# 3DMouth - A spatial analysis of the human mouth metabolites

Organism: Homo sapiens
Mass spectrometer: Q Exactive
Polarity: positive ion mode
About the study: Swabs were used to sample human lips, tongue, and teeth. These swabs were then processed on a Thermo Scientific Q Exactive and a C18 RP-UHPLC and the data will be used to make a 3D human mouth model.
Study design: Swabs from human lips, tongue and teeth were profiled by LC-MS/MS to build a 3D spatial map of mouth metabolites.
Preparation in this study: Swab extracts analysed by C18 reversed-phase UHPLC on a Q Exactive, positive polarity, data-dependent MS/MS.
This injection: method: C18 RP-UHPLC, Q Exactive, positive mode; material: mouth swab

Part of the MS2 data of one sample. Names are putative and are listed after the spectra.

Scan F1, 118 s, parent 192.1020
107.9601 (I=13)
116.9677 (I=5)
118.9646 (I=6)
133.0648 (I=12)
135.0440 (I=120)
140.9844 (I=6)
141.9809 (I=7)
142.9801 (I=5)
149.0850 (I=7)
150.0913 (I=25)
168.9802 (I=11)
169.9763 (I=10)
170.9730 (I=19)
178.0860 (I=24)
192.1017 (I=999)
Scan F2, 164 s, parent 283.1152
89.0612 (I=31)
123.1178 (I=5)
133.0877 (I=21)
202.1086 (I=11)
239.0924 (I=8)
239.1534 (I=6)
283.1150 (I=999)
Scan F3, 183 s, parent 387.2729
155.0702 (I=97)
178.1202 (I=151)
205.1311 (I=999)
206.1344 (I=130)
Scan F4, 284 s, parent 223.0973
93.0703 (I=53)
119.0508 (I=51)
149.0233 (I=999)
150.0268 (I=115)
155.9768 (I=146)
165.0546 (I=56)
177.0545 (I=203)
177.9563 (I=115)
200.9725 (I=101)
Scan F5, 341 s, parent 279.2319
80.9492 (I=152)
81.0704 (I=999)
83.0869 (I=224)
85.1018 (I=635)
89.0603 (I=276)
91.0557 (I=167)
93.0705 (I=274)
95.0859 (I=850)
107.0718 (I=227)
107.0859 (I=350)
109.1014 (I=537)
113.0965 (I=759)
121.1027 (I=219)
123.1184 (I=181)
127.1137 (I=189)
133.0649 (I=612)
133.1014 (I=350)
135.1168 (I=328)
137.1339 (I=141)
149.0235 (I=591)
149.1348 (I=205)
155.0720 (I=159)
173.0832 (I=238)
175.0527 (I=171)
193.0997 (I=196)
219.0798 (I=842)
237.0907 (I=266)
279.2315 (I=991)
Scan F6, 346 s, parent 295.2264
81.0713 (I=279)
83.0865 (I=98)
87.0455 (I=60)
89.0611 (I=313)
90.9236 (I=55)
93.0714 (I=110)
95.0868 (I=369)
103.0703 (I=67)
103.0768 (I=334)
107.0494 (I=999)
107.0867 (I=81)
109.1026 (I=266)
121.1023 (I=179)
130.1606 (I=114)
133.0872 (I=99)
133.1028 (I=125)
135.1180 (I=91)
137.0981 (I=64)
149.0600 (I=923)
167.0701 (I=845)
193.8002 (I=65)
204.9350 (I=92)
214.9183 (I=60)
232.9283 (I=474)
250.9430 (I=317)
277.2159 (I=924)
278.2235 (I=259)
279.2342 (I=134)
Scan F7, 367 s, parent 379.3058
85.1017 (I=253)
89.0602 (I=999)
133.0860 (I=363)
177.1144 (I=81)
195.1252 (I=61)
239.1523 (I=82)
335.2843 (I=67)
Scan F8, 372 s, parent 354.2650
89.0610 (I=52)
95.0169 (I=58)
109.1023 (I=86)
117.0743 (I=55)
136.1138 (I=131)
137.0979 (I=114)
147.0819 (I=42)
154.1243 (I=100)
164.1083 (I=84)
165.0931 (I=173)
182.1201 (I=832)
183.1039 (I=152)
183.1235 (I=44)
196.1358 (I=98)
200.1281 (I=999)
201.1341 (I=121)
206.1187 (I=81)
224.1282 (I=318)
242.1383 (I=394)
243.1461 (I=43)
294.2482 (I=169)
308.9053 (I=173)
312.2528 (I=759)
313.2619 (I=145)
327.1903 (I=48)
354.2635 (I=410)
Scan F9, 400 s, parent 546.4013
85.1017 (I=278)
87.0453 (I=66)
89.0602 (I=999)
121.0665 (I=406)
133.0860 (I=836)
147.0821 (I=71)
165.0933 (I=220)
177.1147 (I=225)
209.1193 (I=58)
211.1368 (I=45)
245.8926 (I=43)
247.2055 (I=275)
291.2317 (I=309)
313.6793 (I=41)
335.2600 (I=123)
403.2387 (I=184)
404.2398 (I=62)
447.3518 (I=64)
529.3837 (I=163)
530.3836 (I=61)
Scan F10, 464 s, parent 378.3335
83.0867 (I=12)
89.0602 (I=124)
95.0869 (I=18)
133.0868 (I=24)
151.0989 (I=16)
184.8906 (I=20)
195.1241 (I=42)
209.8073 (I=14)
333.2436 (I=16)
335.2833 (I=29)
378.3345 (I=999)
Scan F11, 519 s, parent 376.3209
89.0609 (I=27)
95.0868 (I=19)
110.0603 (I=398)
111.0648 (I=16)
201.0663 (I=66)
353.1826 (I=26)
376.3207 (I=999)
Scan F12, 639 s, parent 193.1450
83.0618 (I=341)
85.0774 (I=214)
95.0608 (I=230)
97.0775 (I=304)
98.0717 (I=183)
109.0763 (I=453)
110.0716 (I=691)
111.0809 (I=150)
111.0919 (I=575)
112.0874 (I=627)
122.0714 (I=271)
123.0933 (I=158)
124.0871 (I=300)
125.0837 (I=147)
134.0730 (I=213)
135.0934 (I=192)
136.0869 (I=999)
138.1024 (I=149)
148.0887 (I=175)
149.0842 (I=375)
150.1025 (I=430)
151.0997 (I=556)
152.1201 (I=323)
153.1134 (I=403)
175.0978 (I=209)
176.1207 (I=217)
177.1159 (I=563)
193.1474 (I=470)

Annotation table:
F1 (192.1020): Ion formula C11H14NO2+; adduct and structure open. (p = 0.99).
Peaks: 133.0648: C9H9O+; 135.0440: C8H7O2+; 150.0913: C9H12NO+; 178.0860: C10H12NO2+; 192.1017: precursor
F2 (283.1152): C12H20NaO6+; most likely C12H20O6 as [M+Na]+. No structure assigned. This ion alone may not settle the call.
Peaks: 89.0612: C4H9O2+; 123.1178: C9H15+; 133.0877: C6H13O3+; 283.1150: precursor
F3 (387.2729): Ion formula C20H36N4NaO2+; adduct and structure open. (p = 0.98).
Peaks: 178.1202: C9H17NNaO+; 205.1311: C10H18N2NaO+
F4 (223.0973): C12H14O4, seen as [M+H]+; assigned to Diethyl phthalate, CCOC(=O)c1ccccc1C(=O)OCC. Class: Benzene and substituted derivatives.
Ranked candidates for C12H14O4 [M+H]+: Diethyl phthalate, CCOC(=O)c1ccccc1C(=O)OCC 0.91; not listed 0.09
Peaks: 93.0703: C7H9+; 119.0508: C8H7O+; 149.0233: C8H5O3+; 165.0546: C9H9O3+; 177.0545: C10H9O3+
F5 (279.2319): Ion formula C18H31O2+; adduct and structure open.
Peaks: 81.0704: C6H9+; 83.0869: C6H11+; 85.1018: C6H13+; 91.0557: C7H7+; 93.0705: C7H9+; 95.0859: C7H11+; 107.0859: C8H11+; 109.1014: C8H13+; 113.0965: C7H13O+; 121.1027: C9H13+; 123.1184: C9H15+; 127.1137: C8H15O+; 133.0649: C9H9O+; 133.1014: C10H13+; 135.1168: C10H15+; 137.1339: C10H17+; 279.2315: precursor
F6 (295.2264): Ion formula C18H31O3+; adduct and structure open.
Peaks: 81.0713: C6H9+; 83.0865: C6H11+; 87.0455: C4H7O2+; 93.0714: C7H9+; 95.0868: C7H11+; 103.0768: C5H11O2+; 107.0494: C7H7O+; 107.0867: C8H11+; 109.1026: C8H13+; 121.1023: C9H13+; 133.1028: C10H13+; 135.1180: C10H15+; 137.0981: C9H13O+; 149.0600: C9H9O2+; 167.0701: C9H11O3+; 277.2159: C18H29O2+
F7 (379.3058): C20H43O6+; most likely C20H42O6 as [M+H]+. No structure assigned. Class: Organooxygen compounds.
Ranked candidates for C20H42O6 [M+H]+: 2-[2-[2-[2-(2-decoxyethoxy)ethoxy]ethoxy]ethoxy]ethanol, CCCCCCCCCCOCCOCCOCCOCCOCCO 0.43; CCCCCCCCC(C)OCCOCCOCCOCCOCCO 0.17; CCCCCCC(C)CCOCCOCCOCCOCCOCCO 0.04; not listed 0.36
Peaks: 85.1017: C6H13+; 89.0602: C4H9O2+; 133.0860: C6H13O3+; 177.1144: C8H17O4+; 195.1252: C8H19O5+
F8 (354.2650): Ion formula C20H36NO4+; adduct and structure open. (p = 1.00).
Peaks: 109.1023: C8H13+; 136.1138: C9H14N+; 137.0979: C9H13O+; 147.0819: C10H11O+; 154.1243: C9H16NO+; 164.1083: C10H14NO+; 165.0931: C10H13O2+; 183.1039: C10H15O3+; 196.1358: C11H18NO2+; 200.1281: C10H18NO3+; 224.1282: C12H18NO3+; 242.1383: C12H20NO4+; 312.2528: C18H34NO3+; 354.2635: precursor
F9 (546.4013): Ion formula C29H56NO8+; adduct and structure open. (p = 1.00).
Peaks: 85.1017: C6H13+; 87.0453: C4H7O2+; 121.0665: C8H9O+; 147.0821: C10H11O+; 209.1193: C12H17O3+; 247.2055: C17H27O+; 291.2317: C19H31O2+; 447.3518: C28H47O4+
F10 (378.3335): Ion formula C22H45NNaO2+; adduct and structure open. This ion alone may not settle the call. (p = 0.92).
Peaks: 83.0867: C6H11+; 95.0869: C7H11+; 378.3345: precursor
F11 (376.3209): C24H42NO2+; most likely C24H41NO2 as [M+H]+. No structure assigned. (p = 0.98).
Ranked candidates for C24H41NO2 [M+H]+: N-(4-Hydroxyphenyl)stearamide, CCCCCCCCCCCCCCCCCC(=O)Nc1ccc(O)cc1 0.22; (4-aminophenyl) octadecanoate, CCCCCCCCCCCCCCCCCC(=O)Oc1ccc(N)cc1 0.11; N-(2-hydroxyphenyl)octadecanamide, CCCCCCCCCCCCCCCCCC(=O)Nc1ccccc1O 0.05; not listed 0.62
Peaks: 95.0868: C7H11+; 110.0603: C6H8NO+; 376.3207: precursor
F12 (193.1450): Best ion formula, uncertain: C10H17N4+. (p = 0.81).
Peaks: 83.0618: C4H7N2+; 85.0774: C4H9N2+; 95.0608: C5H7N2+; 97.0775: C5H9N2+; 98.0717: C4H8N3+; 109.0763: C6H9N2+; 110.0716: C5H8N3+; 111.0919: C6H11N2+; 112.0874: C5H10N3+; 122.0714: C6H8N3+; 123.0933: C7H11N2+; 124.0871: C6H10N3+; 125.0837: C5H9N4+; 134.0730: C7H8N3+; 135.0934: C8H11N2+; 136.0869: C7H10N3+; 138.1024: C7H12N3+; 148.0887: C8H10N3+; 149.0842: C7H9N4+; 150.1025: C8H12N3+; 151.0997: C7H11N4+; 152.1201: C8H14N3+; 153.1134: C7H13N4+; 193.1474: precursor
